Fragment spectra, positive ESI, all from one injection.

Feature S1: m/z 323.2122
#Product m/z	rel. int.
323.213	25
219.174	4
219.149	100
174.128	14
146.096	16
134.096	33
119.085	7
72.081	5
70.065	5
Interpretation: Composition C21H27N2O+; not identified further. Retention 5.9 min.
Fragment ions: 323.213: precursor; 219.149: C13H19N2O+; 174.128: C12H16N+; 146.096: C10H12N+; 134.096: C9H12N+; 119.085: C9H11+; 72.081: C4H10N+; 70.065: C4H8N+

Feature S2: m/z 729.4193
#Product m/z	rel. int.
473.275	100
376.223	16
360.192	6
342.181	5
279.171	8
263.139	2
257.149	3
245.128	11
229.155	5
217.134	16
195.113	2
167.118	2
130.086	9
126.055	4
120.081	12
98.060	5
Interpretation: C37H57N6O9+; most likely C37H56N6O9 as [M+H]+. No structure assigned. Class: Polypeptides. Retention 5.9 min.
Fragment ions: 376.223: C20H30N3O4+; 360.192: C19H26N3O4+; 342.181: C19H24N3O3+; 279.171: C15H23N2O3+; 245.128: C14H17N2O2+; 229.155: C11H21N2O3+; 217.134: C13H17N2O+; 130.086: C6H12NO2+; 126.055: C6H8NO2+; 120.081: C8H10N+; 98.060: C5H8NO+

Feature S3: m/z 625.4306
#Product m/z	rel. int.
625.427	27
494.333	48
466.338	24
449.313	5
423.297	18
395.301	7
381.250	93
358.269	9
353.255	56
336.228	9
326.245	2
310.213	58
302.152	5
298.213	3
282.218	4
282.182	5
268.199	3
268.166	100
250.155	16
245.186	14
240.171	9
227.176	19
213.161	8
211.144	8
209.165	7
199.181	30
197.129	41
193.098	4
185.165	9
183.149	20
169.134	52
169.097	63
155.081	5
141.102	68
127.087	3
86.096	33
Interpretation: C31H57N6O7+; most likely C31H56N6O7 as [M+H]+. No structure assigned. Class: Polypeptides. Retention 5.8 min.
Fragment ions: 625.427: precursor; 494.333: C25H44N5O5+; 466.338: C24H44N5O4+; 449.313: C24H41N4O4+; 423.297: C22H39N4O4+; 381.250: C19H33N4O4+; 358.269: C18H36N3O4+; 336.228: C18H30N3O3+; 310.213: C16H28N3O3+; 282.182: C14H24N3O3+; 268.166: C13H22N3O3+; 250.155: C13H20N3O2+; 245.186: C12H25N2O3+; 240.171: C12H22N3O2+; 227.176: C12H23N2O2+; 213.161: C11H21N2O2+; 211.144: C11H19N2O2+; 209.165: C12H21N2O+; 199.181: C11H23N2O+; 197.129: C10H17N2O2+; 185.165: C10H21N2O+; 183.149: C10H19N2O+; 169.134: C9H17N2O+; 169.097: C8H13N2O2+; 155.081: C7H11N2O2+; 141.102: C7H13N2O+; 86.096: C5H12N+

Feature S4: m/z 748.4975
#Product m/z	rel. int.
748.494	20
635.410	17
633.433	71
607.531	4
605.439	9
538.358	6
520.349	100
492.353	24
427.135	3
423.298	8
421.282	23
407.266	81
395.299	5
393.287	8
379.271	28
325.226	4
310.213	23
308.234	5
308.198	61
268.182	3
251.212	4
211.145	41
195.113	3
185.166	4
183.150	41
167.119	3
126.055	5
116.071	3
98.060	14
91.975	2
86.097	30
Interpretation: C38H66N7O8+; most likely C38H65N7O8 as [M+H]+. No structure assigned. Class: Polypeptides. Retention 5.8 min.
Fragment ions: 748.494: precursor; 635.410: C32H55N6O7+; 633.433: C33H57N6O6+; 520.349: C27H46N5O5+; 407.266: C21H35N4O4+; 393.287: C21H37N4O3+; 379.271: C20H35N4O3+; 310.213: C16H28N3O3+; 308.198: C16H26N3O3+; 211.145: C11H19N2O2+; 183.150: C10H19N2O+; 126.055: C6H8NO2+; 98.060: C5H8NO+; 86.097: C5H12N+

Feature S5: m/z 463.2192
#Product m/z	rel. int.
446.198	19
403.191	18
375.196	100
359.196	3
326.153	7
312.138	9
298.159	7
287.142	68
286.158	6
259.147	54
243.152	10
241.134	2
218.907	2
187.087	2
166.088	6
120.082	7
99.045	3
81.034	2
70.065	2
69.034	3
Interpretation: Not annotated. Retention 5.9 min.

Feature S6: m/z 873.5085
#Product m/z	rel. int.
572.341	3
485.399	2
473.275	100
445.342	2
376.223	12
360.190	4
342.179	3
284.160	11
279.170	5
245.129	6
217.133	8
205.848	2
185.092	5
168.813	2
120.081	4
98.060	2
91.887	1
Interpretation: No annotation. Retention 5.8 min.

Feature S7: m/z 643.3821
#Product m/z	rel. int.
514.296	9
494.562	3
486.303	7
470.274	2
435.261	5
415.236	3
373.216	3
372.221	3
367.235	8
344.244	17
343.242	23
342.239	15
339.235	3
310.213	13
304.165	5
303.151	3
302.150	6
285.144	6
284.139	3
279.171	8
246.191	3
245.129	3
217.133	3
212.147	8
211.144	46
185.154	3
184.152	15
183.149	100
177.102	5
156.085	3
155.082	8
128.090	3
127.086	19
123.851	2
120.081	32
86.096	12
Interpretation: C33H51N6O7+; most likely C33H50N6O7 as [M+H]+. No structure assigned. Class: Polypeptides. Retention 5.8 min.
Fragment ions: 435.261: C22H35N4O5+; 367.235: C18H31N4O4+; 343.242: C26H31+; 342.239: C17H32N3O4+; 310.213: C16H28N3O3+; 304.165: C16H22N3O3+; 302.150: C16H20N3O3+; 285.144: C13H21N2O5+; 279.171: C15H23N2O3+; 211.144: C11H19N2O2+; 183.149: C10H19N2O+; 177.102: C10H13N2O+; 155.082: C7H11N2O2+; 127.086: C6H11N2O+; 120.081: C8H10N+; 86.096: C5H12N+

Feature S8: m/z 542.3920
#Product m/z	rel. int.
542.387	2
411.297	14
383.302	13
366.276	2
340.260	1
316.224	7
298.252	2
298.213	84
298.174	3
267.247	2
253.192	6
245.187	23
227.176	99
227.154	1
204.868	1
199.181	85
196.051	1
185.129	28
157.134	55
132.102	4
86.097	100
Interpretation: C27H52N5O6+; most likely C27H51N5O6 as [M+H]+. No structure assigned. Retention 5.8 min.
Fragment ions: 542.387: precursor; 411.297: C21H39N4O4+; 383.302: C20H39N4O3+; 316.224: C15H30N3O4+; 298.213: C15H28N3O3+; 253.192: C14H25N2O2+; 245.187: C12H25N2O3+; 227.176: C12H23N2O2+; 199.181: C11H23N2O+; 185.129: C9H17N2O2+; 157.134: C8H17N2O+; 132.102: C6H14NO2+; 86.097: C5H12N+

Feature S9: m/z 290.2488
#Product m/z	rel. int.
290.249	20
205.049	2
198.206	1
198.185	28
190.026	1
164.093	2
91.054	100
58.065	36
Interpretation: C19H32NO+; most likely C19H32NO as [M]+. No structure assigned. Class: Benzene and substituted derivatives. Retention 5.9 min.
Fragment ions: 290.249: precursor; 198.185: C12H24NO+ loss of C7H8; 91.054: C7H7+; 58.065: C3H8N+
Possible structures for C19H32NO [M]+ (probability): 23% CC(=O)CCCCCCCC[N+](C)(C)Cc1ccccc1 (in silico); 77% none of these

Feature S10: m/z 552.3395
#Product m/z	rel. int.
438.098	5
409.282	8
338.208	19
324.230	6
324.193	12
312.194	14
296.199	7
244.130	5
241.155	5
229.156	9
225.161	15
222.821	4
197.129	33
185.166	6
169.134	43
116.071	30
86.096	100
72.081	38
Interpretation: C27H46N5O7+; most likely C27H45N5O7 as [M+H]+. No structure assigned. Retention 5.8 min.
Fragment ions: 409.282: C21H37N4O4+; 338.208: C17H28N3O4+; 241.155: C12H21N2O3+; 229.156: C11H21N2O3+; 225.161: C12H21N2O2+; 197.129: C10H17N2O2+; 169.134: C9H17N2O+; 116.071: C5H10NO2+; 86.096: C5H12N+; 72.081: C4H10N+

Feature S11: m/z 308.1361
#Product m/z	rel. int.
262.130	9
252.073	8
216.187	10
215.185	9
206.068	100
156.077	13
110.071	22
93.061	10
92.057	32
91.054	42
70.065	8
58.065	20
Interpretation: Formula C13H17N5O4 ([M+H]+), rings plus double bonds: 8. No structure assigned. Retention 5.8 min.
Fragment ions: 262.130: C12H16N5O2+ loss of CH2O2; 252.073: C9H10N5O4+ loss of C4H8; 206.068: C8H8N5O2+; 156.077: C6H10N3O2+; 110.071: C5H8N3+; 91.054: C7H7+; 70.065: C4H8N+; 58.065: C3H8N+

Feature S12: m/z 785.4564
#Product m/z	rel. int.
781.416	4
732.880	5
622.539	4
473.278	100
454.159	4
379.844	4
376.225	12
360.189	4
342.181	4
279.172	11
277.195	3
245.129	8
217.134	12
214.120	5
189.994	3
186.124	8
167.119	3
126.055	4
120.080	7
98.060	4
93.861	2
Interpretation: Unknown. Retention 5.7 min.

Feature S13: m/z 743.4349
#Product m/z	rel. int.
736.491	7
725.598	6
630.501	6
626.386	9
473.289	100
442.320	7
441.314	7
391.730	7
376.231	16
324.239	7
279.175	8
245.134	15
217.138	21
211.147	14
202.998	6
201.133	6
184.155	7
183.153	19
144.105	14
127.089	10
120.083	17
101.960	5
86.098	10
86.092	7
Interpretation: No confident match or formula. Retention 6.0 min.

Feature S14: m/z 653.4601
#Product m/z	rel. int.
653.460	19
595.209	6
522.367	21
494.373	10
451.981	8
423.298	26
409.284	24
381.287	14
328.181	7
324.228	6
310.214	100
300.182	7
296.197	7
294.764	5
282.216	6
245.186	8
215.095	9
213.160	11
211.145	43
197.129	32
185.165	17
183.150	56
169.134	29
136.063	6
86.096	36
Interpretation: C33H61N6O7+; most likely C33H60N6O7 as [M+H]+. No structure assigned. Retention 5.9 min.
Fragment ions: 653.460: precursor; 494.373: C31H48N3O2+; 409.284: C23H39NO5+•; 328.181: C22H22N3+; 324.228: C17H30N3O3+; 300.182: C16H22N5O+; 296.197: C15H26N3O3+; 245.186: C12H25N2O3+; 213.160: C11H21N2O2+; 211.145: C11H19N2O2+; 197.129: C10H17N2O2+; 185.165: C10H21N2O+; 183.150: C10H19N2O+; 169.134: C9H17N2O+; 86.096: C5H12N+

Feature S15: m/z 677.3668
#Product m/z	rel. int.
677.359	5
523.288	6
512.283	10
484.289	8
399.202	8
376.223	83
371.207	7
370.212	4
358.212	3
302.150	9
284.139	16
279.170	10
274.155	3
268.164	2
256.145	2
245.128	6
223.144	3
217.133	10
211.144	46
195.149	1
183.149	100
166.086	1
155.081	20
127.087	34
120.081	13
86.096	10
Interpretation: C36H49N6O7+; most likely C36H48N6O7 as [M+H]+. No structure assigned. Class: Polypeptides. Retention 6.0 min.
Fragment ions: 677.359: precursor; 523.288: C24H39N6O7+; 512.283: C34H34N5+; 399.202: C21H27N4O4+; 376.223: C20H30N3O4+; 302.150: C16H20N3O3+; 284.139: C16H18N3O2+; 279.170: C15H23N2O3+; 245.128: C14H17N2O2+; 217.133: C13H17N2O+; 211.144: C11H19N2O2+; 183.149: C10H19N2O+; 155.081: C7H11N2O2+; 127.087: C6H11N2O+; 120.081: C8H10N+; 86.096: C5H12N+

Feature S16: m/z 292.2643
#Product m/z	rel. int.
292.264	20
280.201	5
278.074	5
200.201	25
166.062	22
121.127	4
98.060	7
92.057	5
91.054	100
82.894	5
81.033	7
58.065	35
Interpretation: C19H34NO+; most likely C19H34NO as [M]+. No structure assigned. Class: Benzene and substituted derivatives. Retention 5.9 min.
Fragment ions: 292.264: precursor; 200.201: C12H26NO+ loss of C7H8; 98.060: C5H8NO+; 91.054: C7H7+; 81.033: C5H5O+; 58.065: C3H8N+
Possible structures for C19H34NO [M]+ (probability): 22% C[N+](C)(CCCCCCCCCCO)Cc1ccccc1 (in silico); 78% none of these

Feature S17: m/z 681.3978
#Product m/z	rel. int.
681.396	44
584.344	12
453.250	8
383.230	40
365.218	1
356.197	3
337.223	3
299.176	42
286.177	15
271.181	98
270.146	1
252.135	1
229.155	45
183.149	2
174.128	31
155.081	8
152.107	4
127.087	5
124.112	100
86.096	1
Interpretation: C36H53N6O7+; most likely C36H52N6O7 as [M+H]+. No structure assigned. Retention 5.9 min.
Fragment ions: 681.396: precursor; 584.344: C31H46N5O6+ loss of C5H7NO; 453.250: C25H33N4O4+; 383.230: C18H31N4O5+; 299.176: C18H23N2O2+; 286.177: C13H24N3O4+; 271.181: C17H23N2O+; 229.155: C11H21N2O3+; 174.128: C12H16N+; 155.081: C7H11N2O2+; 152.107: C9H14NO+; 127.087: C6H11N2O+; 124.112: C8H14N+

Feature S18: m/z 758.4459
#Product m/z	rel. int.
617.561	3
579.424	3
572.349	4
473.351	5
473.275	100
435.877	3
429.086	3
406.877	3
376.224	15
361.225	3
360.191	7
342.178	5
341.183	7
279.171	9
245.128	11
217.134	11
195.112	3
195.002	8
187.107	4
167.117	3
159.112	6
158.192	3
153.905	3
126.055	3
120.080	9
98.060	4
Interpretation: Unknown. Retention 5.8 min.

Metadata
Species: Burkholderia
Instrument: Orbitrap ID-X
Medium: M20
Extract: butanol
Method: Orbitrap ID-X LC-MS/MS
Dataset: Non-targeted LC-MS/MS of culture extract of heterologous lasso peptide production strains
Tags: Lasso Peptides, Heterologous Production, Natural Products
